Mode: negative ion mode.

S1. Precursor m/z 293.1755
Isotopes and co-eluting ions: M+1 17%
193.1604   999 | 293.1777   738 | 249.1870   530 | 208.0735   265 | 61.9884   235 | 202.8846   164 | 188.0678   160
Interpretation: Unassigned. Retention time: 1567 s. Collision energy 30.

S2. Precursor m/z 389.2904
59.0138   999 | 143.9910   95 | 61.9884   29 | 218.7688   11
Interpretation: Composition C21H41O6-; not identified further. Retention time: 1571 s. Collision energy 30.
Annotated peaks: 59.0138 = C2H3O2-

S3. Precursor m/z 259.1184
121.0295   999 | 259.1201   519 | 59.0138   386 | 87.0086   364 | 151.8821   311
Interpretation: Composition C12H19O6-; not identified further. Retention time: 1553 s. Collision energy 30.
Annotated peaks: 59.0138 = C2H3O2-; 87.0086 = C3H3O3-; 121.0295 = C7H5O2-; 259.1201 = C12H19O6- (precursor)

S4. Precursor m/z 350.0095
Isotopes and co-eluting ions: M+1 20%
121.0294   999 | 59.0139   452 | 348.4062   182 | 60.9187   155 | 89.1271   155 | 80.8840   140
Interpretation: No annotation. Retention time: 1570 s. Collision energy 30.

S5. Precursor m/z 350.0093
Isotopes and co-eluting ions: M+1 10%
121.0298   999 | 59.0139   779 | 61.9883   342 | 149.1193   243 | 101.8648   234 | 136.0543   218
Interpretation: Unknown. Retention time: 1553 s. Collision energy 30.

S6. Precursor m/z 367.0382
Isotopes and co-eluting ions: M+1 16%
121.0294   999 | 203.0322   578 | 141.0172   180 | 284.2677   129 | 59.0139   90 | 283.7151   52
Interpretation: Unknown. Retention time: 1555 s. Collision energy 30.

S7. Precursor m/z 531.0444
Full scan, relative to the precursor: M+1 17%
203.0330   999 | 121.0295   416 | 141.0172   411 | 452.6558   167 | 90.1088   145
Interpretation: Not annotated. Retention time: 1556 s. Collision energy 30.

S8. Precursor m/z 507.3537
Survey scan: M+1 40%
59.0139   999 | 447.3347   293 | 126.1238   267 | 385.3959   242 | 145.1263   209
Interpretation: No annotation. Retention time: 1569 s. Collision energy 30.

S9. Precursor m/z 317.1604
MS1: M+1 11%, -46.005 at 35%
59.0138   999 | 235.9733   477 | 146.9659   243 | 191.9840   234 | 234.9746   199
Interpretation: Unknown. Retention time: 1560 s. Collision energy 30.

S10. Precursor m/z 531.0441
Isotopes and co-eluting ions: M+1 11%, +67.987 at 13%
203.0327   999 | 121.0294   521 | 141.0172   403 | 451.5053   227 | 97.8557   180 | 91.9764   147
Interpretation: Unassigned. Retention time: 1562 s. Collision energy 30.

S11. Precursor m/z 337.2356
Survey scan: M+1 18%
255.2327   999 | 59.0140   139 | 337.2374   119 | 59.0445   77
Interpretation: Composition C18H34NaO4-; not identified further. Another ion of the same compound would help confirm this. Retention time: 1561 s. Collision energy 30.
Annotated peaks: 59.0140 = C2H3O2-; 255.2327 = C16H31O2- (loss of C2H3NaO2); 337.2374 = C18H34NaO4- (precursor)

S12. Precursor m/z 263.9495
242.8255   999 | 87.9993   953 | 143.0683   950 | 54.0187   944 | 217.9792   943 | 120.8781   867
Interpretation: No annotation. Retention time: 1565 s. Collision energy 30.

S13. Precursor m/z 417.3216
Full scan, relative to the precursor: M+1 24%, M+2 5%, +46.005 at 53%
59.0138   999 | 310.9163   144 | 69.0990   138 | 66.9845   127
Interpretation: Composition C23H45O6-; not identified further. Retention time: 1562 s. Collision energy 30.
Annotated peaks: 59.0138 = C2H3O2-

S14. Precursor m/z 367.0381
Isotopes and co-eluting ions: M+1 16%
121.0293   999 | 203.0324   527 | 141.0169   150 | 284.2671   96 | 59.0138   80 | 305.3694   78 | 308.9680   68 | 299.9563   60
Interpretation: Not annotated. Retention time: 1561 s. Collision energy 30.

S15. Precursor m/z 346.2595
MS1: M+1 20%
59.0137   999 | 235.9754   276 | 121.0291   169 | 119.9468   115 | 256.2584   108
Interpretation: Composition C18H36NO5-; not identified further. Retention time: 1557 s. Collision energy 30.
Structure candidates for C16H33NO3 [M+CH3COO]-, most likely first: Lauryl diethanolamide, CCCCCCCCCCCC(=O)N(CCO)CCO 28%; N-[2-(2-hydroxyethoxy)ethyl]dodecanamide, CCCCCCCCCCCC(=O)NCCOCCO 4%; something else 68%
Annotated peaks: 59.0137 = C2H3O2-; 121.0291 = C7H5O2-

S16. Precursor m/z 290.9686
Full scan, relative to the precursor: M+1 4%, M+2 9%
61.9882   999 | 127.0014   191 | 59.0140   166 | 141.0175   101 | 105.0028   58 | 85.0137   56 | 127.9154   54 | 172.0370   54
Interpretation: Not annotated. Retention time: 1556 s. Collision energy 30.

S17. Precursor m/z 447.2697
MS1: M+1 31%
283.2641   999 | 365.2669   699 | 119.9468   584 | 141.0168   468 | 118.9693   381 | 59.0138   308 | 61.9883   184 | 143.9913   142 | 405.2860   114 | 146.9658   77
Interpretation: No annotation. Retention time: 1568 s. Collision energy 30.

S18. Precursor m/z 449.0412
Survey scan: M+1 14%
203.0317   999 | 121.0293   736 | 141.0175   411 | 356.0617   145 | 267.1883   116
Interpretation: Unknown. Retention time: 1562 s. Collision energy 30.

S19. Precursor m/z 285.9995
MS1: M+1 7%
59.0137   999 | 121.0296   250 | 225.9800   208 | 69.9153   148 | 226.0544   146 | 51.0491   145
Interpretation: Not annotated. Retention time: 1567 s. Collision energy 30.

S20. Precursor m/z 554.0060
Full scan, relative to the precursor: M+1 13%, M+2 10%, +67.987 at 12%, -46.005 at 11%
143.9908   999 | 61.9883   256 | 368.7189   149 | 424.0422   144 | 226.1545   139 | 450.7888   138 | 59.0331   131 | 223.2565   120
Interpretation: Not annotated. Retention time: 1548 s. Collision energy 30.

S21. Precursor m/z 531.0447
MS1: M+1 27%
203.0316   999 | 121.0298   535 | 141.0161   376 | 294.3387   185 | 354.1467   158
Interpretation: No confident match or formula. Retention time: 1551 s. Collision energy 30.

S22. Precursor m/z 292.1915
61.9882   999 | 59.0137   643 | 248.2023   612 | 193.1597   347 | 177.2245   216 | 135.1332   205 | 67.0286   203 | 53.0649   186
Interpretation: Composition C17H26NO3-; not identified further. Another ion of the same compound would help confirm this. Retention time: 1553 s. Collision energy 30.
Annotated peaks: 59.0137 = C2H3O2-; 193.1597 = C13H21O- (loss of C4H5NO2); 248.2023 = C16H26NO- (loss of CO2)

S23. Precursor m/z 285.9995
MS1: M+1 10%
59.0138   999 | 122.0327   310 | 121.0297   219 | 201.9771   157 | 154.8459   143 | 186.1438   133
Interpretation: Not annotated. Retention time: 1556 s. Collision energy 30.

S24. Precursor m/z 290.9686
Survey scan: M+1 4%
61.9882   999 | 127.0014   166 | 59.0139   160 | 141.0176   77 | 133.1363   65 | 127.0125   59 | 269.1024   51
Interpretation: Unassigned. Retention time: 1551 s. Collision energy 30.

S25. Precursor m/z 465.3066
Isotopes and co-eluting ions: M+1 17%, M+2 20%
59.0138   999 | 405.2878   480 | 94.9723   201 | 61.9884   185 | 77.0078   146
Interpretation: Unassigned. Retention time: 1562 s. Collision energy 30.

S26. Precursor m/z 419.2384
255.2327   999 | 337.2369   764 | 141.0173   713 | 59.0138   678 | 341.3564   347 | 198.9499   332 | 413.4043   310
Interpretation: Unknown. Retention time: 1549 s. Collision energy 30.

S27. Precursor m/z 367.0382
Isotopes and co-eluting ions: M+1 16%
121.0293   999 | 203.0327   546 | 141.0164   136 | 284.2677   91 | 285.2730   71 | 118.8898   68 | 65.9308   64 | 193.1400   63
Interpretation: No confident match or formula. Retention time: 1566 s. Collision energy 30.

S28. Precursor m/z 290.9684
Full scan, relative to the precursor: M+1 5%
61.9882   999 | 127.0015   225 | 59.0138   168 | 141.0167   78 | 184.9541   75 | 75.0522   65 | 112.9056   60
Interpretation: Unassigned. Retention time: 1562 s. Collision energy 30.

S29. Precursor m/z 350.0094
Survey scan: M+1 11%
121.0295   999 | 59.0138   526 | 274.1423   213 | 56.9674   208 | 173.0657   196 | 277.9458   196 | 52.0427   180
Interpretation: Not annotated. Retention time: 1565 s. Collision energy 30.

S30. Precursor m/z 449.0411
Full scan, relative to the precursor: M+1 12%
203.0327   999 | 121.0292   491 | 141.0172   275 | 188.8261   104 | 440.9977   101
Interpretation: Not annotated. Retention time: 1551 s. Collision energy 30.

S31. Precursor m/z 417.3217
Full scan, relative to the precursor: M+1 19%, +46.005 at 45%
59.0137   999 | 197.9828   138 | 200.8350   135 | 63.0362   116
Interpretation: Composition C23H45O6-; not identified further. Retention time: 1568 s. Collision energy 30.
Annotated peaks: 59.0137 = C2H3O2-

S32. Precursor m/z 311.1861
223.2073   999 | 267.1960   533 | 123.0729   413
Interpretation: Composition C17H27O5-; not identified further. Retention time: 1553 s. Collision energy 30.
Annotated peaks: 223.2073 = C15H27O- (loss of C2O4); 267.1960 = C16H27O3- (loss of CO2)

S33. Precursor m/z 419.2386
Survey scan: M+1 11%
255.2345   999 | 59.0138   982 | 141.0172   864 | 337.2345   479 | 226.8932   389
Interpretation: Unknown. Retention time: 1554 s. Collision energy 30.

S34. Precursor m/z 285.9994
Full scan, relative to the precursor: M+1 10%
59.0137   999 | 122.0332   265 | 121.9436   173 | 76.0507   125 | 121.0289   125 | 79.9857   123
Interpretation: No annotation. Retention time: 1561 s. Collision energy 30.

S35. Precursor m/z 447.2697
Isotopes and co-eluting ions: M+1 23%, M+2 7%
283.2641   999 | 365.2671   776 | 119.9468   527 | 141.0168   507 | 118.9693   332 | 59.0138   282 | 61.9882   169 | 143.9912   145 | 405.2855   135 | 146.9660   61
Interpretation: Unassigned. Retention time: 1547 s. Collision energy 30.

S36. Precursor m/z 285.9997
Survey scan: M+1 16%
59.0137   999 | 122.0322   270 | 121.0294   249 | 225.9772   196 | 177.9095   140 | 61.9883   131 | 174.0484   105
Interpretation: Unknown. Retention time: 1550 s. Collision energy 30.

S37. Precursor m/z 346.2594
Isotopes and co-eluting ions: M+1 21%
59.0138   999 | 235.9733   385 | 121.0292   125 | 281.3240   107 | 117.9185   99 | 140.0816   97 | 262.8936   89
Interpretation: Composition C18H36NO5-; not identified further. Retention time: 1568 s. Collision energy 30.
Structure candidates for C16H33NO3 [M+CH3COO]-, most likely first: Lauryl diethanolamide, CCCCCCCCCCCC(=O)N(CCO)CCO 28%; N-[2-(2-hydroxyethoxy)ethyl]dodecanamide, CCCCCCCCCCCC(=O)NCCOCCO 4%; something else 68%
Annotated peaks: 59.0138 = C2H3O2-; 121.0292 = C7H5O2-

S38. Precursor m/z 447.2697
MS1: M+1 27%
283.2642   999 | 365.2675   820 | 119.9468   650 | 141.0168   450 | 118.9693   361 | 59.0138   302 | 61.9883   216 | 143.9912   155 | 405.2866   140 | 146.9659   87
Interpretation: No confident match or formula. Retention time: 1563 s. Collision energy 30.

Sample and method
Species: Caenorhabditis elegans
MS platform: Thermo Orbitrap ID-X Tribrid
Preparation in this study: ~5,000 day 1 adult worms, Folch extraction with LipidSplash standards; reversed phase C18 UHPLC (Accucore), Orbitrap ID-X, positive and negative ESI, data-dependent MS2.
Material: whole worms (day 1 adults)
Medium: NGM plates with OP50, 51 mM NaCl
Time: day 1 adult
Method: negative mode lipidomics, C18
Genotype: osm-8(dr170) mutant
Title: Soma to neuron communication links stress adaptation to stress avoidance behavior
